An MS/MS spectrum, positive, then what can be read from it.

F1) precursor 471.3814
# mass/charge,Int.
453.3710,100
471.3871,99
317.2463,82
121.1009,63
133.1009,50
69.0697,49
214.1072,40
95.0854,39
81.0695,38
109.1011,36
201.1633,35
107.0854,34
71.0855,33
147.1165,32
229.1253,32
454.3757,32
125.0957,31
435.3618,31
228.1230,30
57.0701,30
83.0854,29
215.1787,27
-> No annotation. Retention 9.3 min.

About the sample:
Organism or sample type: Alternaria
MS platform: Q Exactive
Extract: ethyl acetate
Material: fungal culture extract
Time: 3 weeks
Method: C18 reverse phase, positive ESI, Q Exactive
Study: Chemical and Genetic Fungal Diversity
Tags: LCMS, ALTERNARIA
